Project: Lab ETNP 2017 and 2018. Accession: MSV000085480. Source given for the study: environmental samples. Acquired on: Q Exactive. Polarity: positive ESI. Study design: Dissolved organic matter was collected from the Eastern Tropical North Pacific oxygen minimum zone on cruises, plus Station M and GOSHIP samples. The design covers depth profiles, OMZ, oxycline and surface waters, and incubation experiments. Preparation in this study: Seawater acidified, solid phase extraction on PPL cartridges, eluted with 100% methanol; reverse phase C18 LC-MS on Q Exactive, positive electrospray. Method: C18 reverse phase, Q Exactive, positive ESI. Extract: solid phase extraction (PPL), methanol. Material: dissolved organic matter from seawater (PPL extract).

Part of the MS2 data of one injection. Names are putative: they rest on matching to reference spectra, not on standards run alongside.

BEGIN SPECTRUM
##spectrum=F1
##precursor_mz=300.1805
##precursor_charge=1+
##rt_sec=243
95.0857, 5 [C7H11+] / 102.0545, 4 [C4H8NO2+] / 110.0959, 3 [C7H12N+] / 112.1123, 6 [C7H14N+] / 121.0277, 4 [C7H5O2+]
201.1261, 3 / 208.1696, 14 [C13H22NO+ (loss of C2H4O4)] / 216.0776, 3 / 219.1376, 4 [C14H19O2+ (loss of CH7NO3)] / 226.1803, 6 [C13H24NO2+ (loss of C2H2O3)]
229.1230, 4 [C15H17O2+ (loss of H9NO3)] / 237.1111, 4 / 247.1334, 7 [C15H19O3+ (loss of 2 H2O + NH3)] / 264.1940, 3 / 265.1061, 5
265.1432, 6 [C15H21O4+ (loss of H2O + NH3)] / 282.1247, 5 / 282.1709, 7 [C15H24NO4+ (loss of H2O)] / 282.2034, 6 / 283.1163, 7
283.1516, 5 / 300.1792, 100 [precursor]
END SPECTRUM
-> The ion is C15H26NO5+. (p = 0.99)

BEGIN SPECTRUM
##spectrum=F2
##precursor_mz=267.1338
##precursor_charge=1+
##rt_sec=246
81.0702, 8 [C6H9+] / 93.0699, 11 [C7H9+] / 95.0492, 10 [C6H7O+] / 96.0443, 8 [C5H6NO+] / 97.0647, 8 [C6H9O+]
105.0697, 8 [C8H9+] / 107.0857, 9 [C8H11+] / 109.0647, 8 [C7H9O+] / 119.0854, 9 [C9H11+] / 123.0802, 15 [C8H11O+]
126.0549, 35 [C6H8NO2+] / 135.0807, 7 [C9H11O+] / 140.0705, 14 [C7H10NO2+] / 145.1013, 9 / 154.0862, 100 [C8H12NO2+]
161.0961, 9 [C11H13O+] / 204.1024, 10 [C12H14NO2+ (loss of CH5NO2)] / 231.1134, 17 [C13H15N2O2+ (loss of 2 H2O)] / 231.1390, 15 / 232.0969, 57 [C13H14NO3+ (loss of H2O + NH3)]
249.1511, 15 / 267.1338, 43 [precursor]
END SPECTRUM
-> The ion is C13H19N2O4+. (p = 0.97)

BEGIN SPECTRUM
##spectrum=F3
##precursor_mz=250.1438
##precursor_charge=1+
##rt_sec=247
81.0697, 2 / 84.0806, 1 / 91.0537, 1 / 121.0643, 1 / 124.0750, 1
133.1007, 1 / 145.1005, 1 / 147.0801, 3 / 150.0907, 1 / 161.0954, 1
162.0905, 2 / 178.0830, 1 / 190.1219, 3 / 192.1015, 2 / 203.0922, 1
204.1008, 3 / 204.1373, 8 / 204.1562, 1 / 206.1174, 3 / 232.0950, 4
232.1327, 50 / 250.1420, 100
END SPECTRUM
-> No confident match or formula.

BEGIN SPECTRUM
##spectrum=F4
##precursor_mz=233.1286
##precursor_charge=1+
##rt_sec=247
86.0965, 4 [C5H12N+] / 91.0545, 2 / 95.0494, 2 / 105.0701, 2 / 107.0856, 2 [C8H11+]
119.0855, 1 / 120.0808, 7 [C8H10N+] / 131.0859, 2 [C10H11+] / 133.1013, 2 / 145.1011, 4
157.1017, 2 / 159.0804, 2 [C11H11O+ (loss of C2H6N2O)] / 159.1173, 2 / 173.0956, 2 / 173.1079, 12 [C11H13N2+ (loss of C2H4O2)]
173.1327, 2 / 175.1119, 2 / 187.1092, 2 / 188.1068, 3 [C12H14NO+ (loss of CH3NO)] / 215.1183, 49 [C13H15N2O+ (loss of H2O)]
216.1026, 2 / 233.1290, 100 [precursor]
END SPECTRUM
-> The ion is C13H17N2O2+. (p = 0.99)

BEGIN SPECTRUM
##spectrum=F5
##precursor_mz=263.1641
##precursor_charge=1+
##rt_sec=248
81.0700, 34 [C6H9+] / 95.0856, 24 [C7H11+] / 105.0700, 21 [C8H9+] / 107.0857, 20 [C8H11+] / 119.0853, 23 [C9H11+]
121.1014, 21 / 123.0801, 23 [C8H11O+] / 133.1011, 33 / 143.0854, 20 [C11H11+] / 145.1013, 28
157.1012, 23 [C12H13+] / 159.1169, 36 / 161.0960, 32 [C11H13O+] / 171.1165, 19 [C13H15+ (loss of C3H8O3)] / 175.1117, 17 [C12H15O+ (loss of C4H8O2)]
199.1478, 18 [C15H19+ (loss of CH2O2 + H2O)] / 203.1429, 21 [C14H19O+ (loss of C2H4O2)] / 217.1581, 27 [C15H21O+ (loss of CH2O2)] / 218.1179, 31 / 227.1425, 20 [C16H19O+ (loss of 2 H2O)]
245.1275, 46 / 245.1537, 100 [C16H21O2+ (loss of H2O)]
END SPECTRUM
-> The ion is C16H23O3+. (p = 1.00).
Structure candidates, most likely first: 0.30 CC1CCCC=CC2CC(O)CC2C(O)C=CC(=O)O1 as [M+H-H2O]+; 0.09 C=C1CCC2C1CC1=C(C)C(=O)OC1(C)CC2(C)O as [M+H]+; 0.61 something else

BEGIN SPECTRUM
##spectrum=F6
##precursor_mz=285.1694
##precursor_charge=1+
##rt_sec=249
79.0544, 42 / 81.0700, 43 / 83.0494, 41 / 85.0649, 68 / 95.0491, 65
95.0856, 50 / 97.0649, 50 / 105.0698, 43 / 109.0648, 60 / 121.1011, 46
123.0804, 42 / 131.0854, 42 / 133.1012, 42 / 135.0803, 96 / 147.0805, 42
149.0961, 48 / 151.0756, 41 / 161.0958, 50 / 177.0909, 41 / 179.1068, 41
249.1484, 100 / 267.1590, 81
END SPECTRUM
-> Unassigned.

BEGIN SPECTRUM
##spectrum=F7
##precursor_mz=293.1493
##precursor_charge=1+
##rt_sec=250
81.0700, 10 [C6H9+] / 93.0700, 8 [C7H9+] / 95.0492, 11 [C6H7O+] / 107.0856, 8 [C8H11+] / 109.0648, 12 [C7H9O+]
119.0855, 8 [C9H11+] / 124.0757, 22 [C7H10NO+] / 145.1015, 8 / 159.1169, 8 / 187.1116, 8 [C13H15O+]
205.1219, 11 [C13H17O2+ (loss of C2H4N2O2)] / 214.1230, 10 [C14H16NO+ (loss of CH5NO3)] / 229.1205, 8 / 230.1176, 15 [C14H16NO2+ (loss of CH5NO2)] / 247.1418, 9
248.1281, 18 [C14H18NO3+ (loss of CH3NO)] / 257.1274, 15 [C15H17N2O2+ (loss of 2 H2O)] / 258.1123, 30 [C15H16NO3+ (loss of H2O + NH3)] / 275.1398, 49 [C15H19N2O3+ (loss of H2O)] / 275.1691, 11
276.1224, 17 [C15H18NO4+ (loss of NH3)] / 293.1483, 100 [precursor]
END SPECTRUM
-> The ion is C15H21N2O4+. (p = 0.99).
Structure candidates for C15H20N2O4 [M+H]+, most likely first: 0.12 Bripiodionen, CC(C)C1OC(=C2C(=O)C(CC(N)=O)N=C2O)C=CC1C; 0.12 Epiderstatin, CC1CC(C)C(O)=NC1=CC(=O)CC1CC(=O)N=C(O)C1; 0.03 CC1CC(C)C(O)=C(C(=N)CC2CC(=O)NC(=O)C2)C1=O; 0.73 something else

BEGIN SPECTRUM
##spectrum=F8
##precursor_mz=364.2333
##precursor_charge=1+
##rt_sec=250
81.0700, 43 [C6H9+] / 85.0286, 7 [C4H5O2+] / 87.0442, 7 [C4H7O2+] / 93.0698, 6 [C7H9+] / 97.0648, 7 [C6H9O+]
107.0856, 7 [C8H11+] / 109.0648, 39 [C7H9O+] / 125.0595, 11 [C7H9O2+] / 127.0753, 92 [C7H11O2+] / 137.0960, 38 [C9H13O+]
145.0859, 97 / 149.0961, 21 [C10H13O+] / 167.1066, 88 [C10H15O2+] / 217.1219, 7 [C14H17O2+] / 235.1327, 15 [C14H19O3+]
253.1434, 28 [C14H21O4+] / 265.1988, 6 / 271.1537, 100 [C14H23O5+ (loss of C3H11NO2)] / 275.1639, 10 [C17H23O3+ (loss of H11NO4)] / 293.1743, 56 [C17H25O4+ (loss of H9NO3)]
311.1850, 22 [C17H27O5+ (loss of 2 H2O + NH3)] / 329.1962, 25 [C17H29O6+ (loss of H2O + NH3)]
END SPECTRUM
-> Ion C17H34NO7+, likely [M+NH4]+ of C17H30O7; structure open. (p = 0.99)

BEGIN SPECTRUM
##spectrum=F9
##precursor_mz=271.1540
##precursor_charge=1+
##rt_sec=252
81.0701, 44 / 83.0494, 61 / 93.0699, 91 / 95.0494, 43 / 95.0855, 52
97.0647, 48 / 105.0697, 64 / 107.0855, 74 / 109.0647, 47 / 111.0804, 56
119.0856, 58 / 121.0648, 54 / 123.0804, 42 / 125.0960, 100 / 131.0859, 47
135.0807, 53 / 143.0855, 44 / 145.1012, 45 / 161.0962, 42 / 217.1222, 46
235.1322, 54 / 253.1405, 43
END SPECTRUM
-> Not annotated.

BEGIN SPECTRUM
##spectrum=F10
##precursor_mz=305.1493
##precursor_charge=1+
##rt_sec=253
85.0649, 4 [C5H9O+] / 93.0699, 5 [C7H9+] / 95.0492, 5 [C6H7O+] / 105.0698, 4 [C8H9+] / 109.0648, 4 [C7H9O+]
119.0856, 4 [C9H11+] / 122.0600, 17 [C7H8NO+] / 130.0652, 6 [C9H8N+] / 136.0756, 15 [C8H10NO+] / 145.1011, 5
157.0761, 13 [C10H9N2+] / 157.1009, 5 [C12H13+] / 158.0602, 4 [C10H8NO+] / 164.0705, 20 [C9H10NO2+] / 175.0869, 17 [C10H11N2O+]
203.0815, 44 [C11H11N2O2+] / 205.0977, 14 [C11H13N2O2+] / 221.0926, 10 [C11H13N2O3+ (loss of C5H8O)] / 242.1170, 4 [C15H16NO2+ (loss of CH5NO2)] / 259.1453, 17
287.1387, 100 [C16H19N2O3+ (loss of H2O)] / 305.1480, 75 [precursor]
END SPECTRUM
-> The ion is C16H21N2O4+. (p = 0.99)

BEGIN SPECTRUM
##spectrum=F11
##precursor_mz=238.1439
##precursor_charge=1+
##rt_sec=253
84.0809, 2 [C5H10N+] / 97.0647, 3 [C6H9O+] / 98.0681, 3 / 107.0853, 4 [C8H11+] / 119.0853, 4 [C9H11+]
121.1009, 2 / 133.1007, 3 / 136.0754, 5 [C8H10NO+] / 152.0786, 3 / 154.0860, 14 [C8H12NO2+ (loss of C5H8O)]
175.1118, 3 [C12H15O+ (loss of CH5NO2)] / 177.0905, 3 [C11H13O2+ (loss of C2H7NO)] / 178.1223, 4 [C11H16NO+ (loss of C2H4O2)] / 192.1375, 5 [C12H18NO+ (loss of CH2O2)] / 194.1172, 3 [C11H16NO2+ (loss of C2H4O)]
202.1239, 3 / 203.1061, 3 [C13H15O2+ (loss of H2O + NH3)] / 211.0711, 3 / 220.0975, 3 / 220.1326, 20 [C13H18NO2+ (loss of H2O)]
221.1169, 3 [C13H17O3+ (loss of NH3)] / 238.1434, 100 [precursor]
END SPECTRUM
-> The ion is C13H20NO3+. (p = 0.99)

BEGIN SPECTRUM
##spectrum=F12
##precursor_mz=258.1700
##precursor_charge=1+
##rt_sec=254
93.0699, 12 [C7H9+] / 95.0492, 12 [C6H7O+] / 95.0854, 20 [C7H11+] / 109.0648, 20 [C7H9O+] / 113.0960, 13 [C7H13O+]
119.0855, 18 [C9H11+] / 121.1011, 76 / 123.0440, 39 [C7H7O2+] / 123.0803, 31 [C8H11O+] / 137.0960, 28 [C9H13O+]
139.0753, 23 [C8H11O2+] / 145.1011, 15 / 147.0805, 19 [C10H11O+] / 149.0961, 12 [C10H13O+] / 163.1117, 52 [C11H15O+ (loss of C2H9NO3)]
165.0910, 69 [C10H13O2+ (loss of C3H11NO2)] / 177.1271, 16 [C12H17O+ (loss of CH7NO3)] / 181.1225, 16 [C11H17O2+ (loss of C2H7NO2)] / 187.1115, 12 [C13H15O+ (loss of H9NO3)] / 205.1223, 45 [C13H17O2+ (loss of 2 H2O + NH3)]
223.1329, 74 [C13H19O3+ (loss of H2O + NH3)] / 241.1434, 100 [C13H21O4+ (loss of NH3)]
END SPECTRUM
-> Ion C13H24NO4+, likely [M+NH4]+ of C13H20O4; structure open. (p = 0.94)

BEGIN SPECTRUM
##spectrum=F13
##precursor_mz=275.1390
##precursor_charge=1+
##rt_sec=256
94.0651, 8 [C6H8N+] / 122.0600, 47 [C7H8NO+] / 133.1011, 11 / 136.0757, 13 [C8H10NO+] / 137.0595, 4 [C8H9O2+]
145.1011, 6 / 147.1169, 6 [C11H15+] / 159.1169, 18 / 161.0960, 18 [C11H13O+] / 161.1322, 5 [C12H17+]
174.1276, 5 [C12H16N+] / 176.1434, 4 [C12H18N+ (loss of C3HNO3)] / 187.1119, 15 [C13H15O+ (loss of C2H4N2O2)] / 188.1069, 27 [C12H14NO+ (loss of C3H5NO2)] / 190.1226, 15 [C12H16NO+ (loss of C3H3NO2)]
202.1229, 15 [C13H16NO+ (loss of C2H3NO2)] / 204.1383, 41 [C13H18NO+ (loss of C2HNO2)] / 230.1176, 76 [C14H16NO2+ (loss of CH3NO)] / 232.1332, 21 [C14H18NO2+ (loss of HNCO)] / 257.1277, 6 [C15H17N2O2+ (loss of H2O)]
258.1127, 5 [C15H16NO3+ (loss of NH3)] / 275.1391, 100 [precursor]
END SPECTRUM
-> The ion is C15H19N2O3+. (p = 1.00)

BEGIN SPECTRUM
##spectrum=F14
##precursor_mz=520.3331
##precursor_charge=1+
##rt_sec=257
87.0442, 9 [C4H7O2+] / 89.0598, 100 [C4H9O2+] / 131.0703, 4 [C6H11O3+] / 133.0859, 71 / 177.1122, 21 [C8H17O4+]
221.1384, 4 [C10H21O5+] / 283.1752, 2 / 503.3064, 12 [C22H47O12+ (loss of NH3)]
END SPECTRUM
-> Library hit: undecaethylene glycol; C22H46O12; [M+NH4]+; OCCOCCOCCOCCOCCOCCOCCOCCOCCOCCOCCO. Belongs to Organooxygen compounds.

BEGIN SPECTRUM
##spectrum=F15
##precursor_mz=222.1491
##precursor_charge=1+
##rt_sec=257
79.0545, 4 [C6H7+] / 80.0496, 7 [C5H6N+] / 81.0701, 6 [C6H9+] / 93.0699, 5 [C7H9+] / 94.0652, 12 [C6H8N+]
95.0855, 5 [C7H11+] / 96.0807, 6 [C6H10N+] / 105.0699, 7 [C8H9+] / 106.0651, 5 [C7H8N+] / 108.0807, 6 [C7H10N+]
121.0648, 4 [C8H9O+] / 131.0851, 4 [C10H11+ (loss of C3H9NO2)] / 138.0912, 4 [C8H12NO+ (loss of C5H8O)] / 145.1011, 16 / 152.1068, 7 [C9H14NO+ (loss of C4H6O)]
159.1169, 7 / 176.1432, 10 [C12H18N+ (loss of CH2O2)] / 180.1384, 7 [C11H18NO+ (loss of C2H2O)] / 189.1149, 9 / 204.1022, 5
204.1384, 100 [C13H18NO+ (loss of H2O)] / 222.1485, 86 [precursor]
END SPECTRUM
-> The ion is C13H20NO2+. (p = 1.00)

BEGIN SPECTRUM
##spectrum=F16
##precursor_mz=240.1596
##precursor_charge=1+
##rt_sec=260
81.0698, 7 [C6H9+] / 93.0701, 10 [C7H9+] / 95.0854, 6 [C7H11+] / 96.0808, 11 [C6H10N+] / 100.0757, 34 [C5H10NO+]
105.0697, 7 [C8H9+] / 107.0853, 6 [C8H11+] / 123.0798, 8 [C8H11O+] / 126.0908, 7 [C7H12NO+] / 138.0907, 6 [C8H12NO+]
145.1011, 10 / 152.1065, 6 [C9H14NO+ (loss of C4H8O2)] / 159.1164, 8 / 176.1429, 8 [C12H18N+ (loss of CH2O2 + H2O)] / 180.1373, 8
194.1168, 7 [C11H16NO2+ (loss of C2H6O)] / 194.1540, 38 [C12H20NO+ (loss of CH2O2)] / 204.1384, 58 [C13H18NO+ (loss of 2 H2O)] / 222.0936, 7 / 222.1134, 7
222.1490, 79 [C13H20NO2+ (loss of H2O)] / 240.1586, 100 [precursor]
END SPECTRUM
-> The ion is C13H22NO3+. (p = 1.00)

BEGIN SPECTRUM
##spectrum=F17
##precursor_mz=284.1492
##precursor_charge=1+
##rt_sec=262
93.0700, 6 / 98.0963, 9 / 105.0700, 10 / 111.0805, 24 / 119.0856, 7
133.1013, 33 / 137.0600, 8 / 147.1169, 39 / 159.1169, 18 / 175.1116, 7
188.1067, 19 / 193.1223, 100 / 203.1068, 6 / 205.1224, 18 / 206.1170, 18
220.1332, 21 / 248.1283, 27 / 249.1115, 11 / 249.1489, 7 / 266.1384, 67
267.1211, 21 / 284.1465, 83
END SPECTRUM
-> No annotation.

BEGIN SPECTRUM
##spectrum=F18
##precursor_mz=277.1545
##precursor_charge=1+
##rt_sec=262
109.0647, 3 / 119.0855, 3 / 121.0647, 4 / 124.0757, 3 / 133.1013, 3
135.0804, 2 / 147.1168, 10 [C11H15+] / 148.0757, 4 / 150.0914, 2 / 159.1167, 3
161.0960, 4 / 161.1324, 8 [C12H17+] / 162.0916, 2 / 162.1275, 3 / 176.1432, 6 [C12H18N+]
187.1116, 3 / 189.1274, 6 [C13H17O+ (loss of C2H4N2O2)] / 190.1225, 25 [C12H16NO+ (loss of C3H5NO2)] / 204.1383, 24 [C13H18NO+ (loss of C2H3NO2)] / 232.1332, 100 [C14H18NO2+ (loss of CH3NO)]
259.1412, 3 / 277.1544, 98 [precursor]
END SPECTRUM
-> The ion is C15H21N2O3+. (p = 1.00)

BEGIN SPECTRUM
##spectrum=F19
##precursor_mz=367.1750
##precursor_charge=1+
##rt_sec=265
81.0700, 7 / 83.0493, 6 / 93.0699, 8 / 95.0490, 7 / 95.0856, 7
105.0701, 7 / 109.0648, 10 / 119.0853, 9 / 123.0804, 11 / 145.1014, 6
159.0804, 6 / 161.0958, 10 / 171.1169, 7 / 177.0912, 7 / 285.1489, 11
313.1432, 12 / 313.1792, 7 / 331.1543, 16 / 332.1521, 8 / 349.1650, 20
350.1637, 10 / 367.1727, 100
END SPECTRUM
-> Unassigned.

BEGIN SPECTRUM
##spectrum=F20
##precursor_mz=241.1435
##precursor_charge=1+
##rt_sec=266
81.0700, 4 / 85.0285, 16 [C4H5O2+] / 93.0699, 3 / 95.0855, 3 / 101.0233, 81 [C4H5O3+]
107.0855, 11 [C8H11+] / 109.0648, 11 [C7H9O+] / 121.0648, 9 [C8H9O+] / 121.1011, 12 / 123.0804, 6 [C8H11O+]
123.1167, 35 [C9H15+] / 125.0960, 8 [C8H13O+] / 139.1117, 8 [C9H15O+] / 147.0805, 3 / 149.0598, 3
165.0910, 20 [C10H13O2+ (loss of C3H8O2)] / 167.0702, 6 [C9H11O3+ (loss of C4H10O)] / 167.1066, 3 / 181.1222, 4 [C11H17O2+ (loss of C2H4O2)] / 205.1223, 6 [C13H17O2+ (loss of 2 H2O)]
223.1329, 100 [C13H19O3+ (loss of H2O)] / 241.1433, 45 [precursor]
END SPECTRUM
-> Ion C13H21O4+, likely [M+H]+ of C13H20O4; structure open. (p = 0.95)

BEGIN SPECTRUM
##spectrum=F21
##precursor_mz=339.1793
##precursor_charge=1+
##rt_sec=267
81.0700, 4 [C6H9+] / 93.0699, 5 [C7H9+] / 95.0494, 5 [C6H7O+] / 105.0700, 4 [C8H9+] / 107.0854, 5 [C8H11+]
109.0647, 5 [C7H9O+] / 119.0857, 4 [C9H11+] / 121.0648, 5 [C8H9O+] / 123.0802, 4 [C8H11O+] / 149.0960, 5 [C10H13O+]
157.1014, 6 [C12H13+] / 159.1165, 5 / 161.0964, 5 [C11H13O+] / 201.1277, 4 [C14H17O+] / 243.1371, 6 [C16H19O2+ (loss of C2H8O4)]
257.1544, 5 [C17H21O2+ (loss of CH6O4)] / 285.1487, 6 [C18H21O3+ (loss of 3 H2O)] / 303.1235, 5 / 303.1593, 15 [C18H23O4+ (loss of 2 H2O)] / 321.1375, 6
321.1692, 11 [C18H25O5+ (loss of H2O)] / 339.1785, 100 [precursor]
END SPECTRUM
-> The ion is C18H27O6+. This ion alone may not settle the call. (p = 0.95)

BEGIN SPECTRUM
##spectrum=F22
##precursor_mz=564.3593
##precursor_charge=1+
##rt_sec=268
87.0441, 10 [C4H7O2+] / 89.0597, 100 [C4H9O2+] / 131.0702, 4 [C6H11O3+] / 133.0859, 72 / 175.0965, 2 [C8H15O4+]
177.1122, 20 [C8H17O4+] / 221.1383, 3 [C10H21O5+] / 547.3310, 8 [C24H51O13+ (loss of NH3)]
END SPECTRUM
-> Putatively dodecaethylene glycol (C24H50O13, [M+NH4]+): OCCOCCOCCOCCOCCOCCOCCOCCOCCOCCOCCOCCO

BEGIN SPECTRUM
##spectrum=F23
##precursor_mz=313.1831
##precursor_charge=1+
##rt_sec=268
81.0700, 15 [C6H9+] / 93.0699, 12 [C7H9+] / 95.0856, 16 [C7H11+] / 97.0106, 26 [C5H5S+] / 107.0855, 11 [C8H11+]
109.1012, 14 [C8H13+] / 111.0263, 30 [C6H7S+] / 113.0419, 21 [C6H9S+] / 115.0576, 12 [C6H11S+] / 119.0856, 11 [C9H11+]
123.1167, 19 [C9H15+] / 125.0420, 10 [C7H9S+] / 131.0855, 15 [C10H11+] / 133.1012, 10 / 141.0368, 38 [C7H9OS+]
145.1012, 19 / 157.0319, 32 [C7H9O2S+] / 159.0475, 18 [C7H11O2S+] / 227.1101, 16 [C12H19O2S+ (loss of C5H10O)] / 235.1516, 14 [C15H23S+ (loss of C2H6O3)]
295.1728, 43 [C17H27O2S+ (loss of H2O)] / 313.1836, 100 [precursor]
END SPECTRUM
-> Best ion formula, uncertain: C17H29O3S+. (p = 0.85)

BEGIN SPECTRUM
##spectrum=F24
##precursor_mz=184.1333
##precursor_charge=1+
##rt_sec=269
95.0855, 3 [C7H11+ (loss of C3H7NO2)] / 97.1010, 2 / 110.0964, 4 [C7H12N+ (loss of C3H6O2)] / 123.0805, 3 [C8H11O+ (loss of C2H7NO)] / 124.0758, 2
138.1277, 22 [C9H16N+ (loss of CH2O2)] / 156.1383, 2 / 166.1227, 63 [C10H16NO+ (loss of H2O)] / 184.1332, 100 [precursor]
END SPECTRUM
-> Ion C10H18NO2+, likely [M+H]+ of C10H17NO2; structure open. (p = 0.75)

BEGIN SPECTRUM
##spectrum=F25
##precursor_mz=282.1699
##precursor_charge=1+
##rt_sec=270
95.0855, 10 [C7H11+] / 100.0757, 54 [C5H10NO+] / 119.0856, 4 [C9H11+] / 121.0649, 3 [C8H9O+] / 123.0804, 28 [C8H11O+]
147.1167, 13 [C11H15+] / 161.0962, 4 [C11H13O+] / 165.0910, 24 [C10H13O2+] / 183.1016, 56 [C10H15O3+ (loss of C5H9NO)] / 191.1067, 3 [C12H15O2+ (loss of C3H9NO2)]
201.1270, 3 [C14H17O+ (loss of CH7NO3)] / 205.0858, 6 [C12H13O3+ (loss of C3H11NO)] / 246.1124, 6 / 246.1521, 4 / 247.0967, 3
247.1331, 5 [C15H19O3+ (loss of H2O + NH3)] / 264.1215, 9 / 264.1609, 10 / 264.1958, 5 / 265.1071, 4
265.1487, 4 / 282.1702, 100 [precursor]
END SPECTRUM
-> The ion is C15H24NO4+. (p = 1.00)
